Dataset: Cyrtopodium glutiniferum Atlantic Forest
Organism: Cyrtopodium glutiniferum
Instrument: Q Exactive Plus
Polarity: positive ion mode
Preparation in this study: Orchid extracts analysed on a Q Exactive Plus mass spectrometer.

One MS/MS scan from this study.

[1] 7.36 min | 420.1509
**medium (10-40%)** 84.0816, 69.0344 [C4H5O+], 145.0651 [C10H9O+], 85.0291 [C4H5O2+], 123.0447 [C7H7O2+], 368.1082, 127.0396 [C6H7O3+], 83.0501 [C5H7O+], 70.0661, 130.0871, 145.0503 [C6H9O4+], 113.0241 [C5H5O3+], 189.0554 [C11H9O3+], 245.1025 [C11H17O6+], 207.0662 [C11H11O4+], 109.0289 [C6H5O2+], 117.0703 [C9H9+], 101.0604 [C5H9O2+], 231.0652, 171.0449 [C11H7O2+], 161.0601 [C10H9O2+], 143.0343 [C6H7O4+], 59.0500 [C3H7O+], 137.0602 [C8H9O2+]
**strong (above 40% of base peak)** 91.0549 [C7H7+], 367.1030, 97.0291 [C5H5O2+], 179.0707 [C10H11O3+]
Call: Ion formula C17H26NO11+; adduct and structure open.
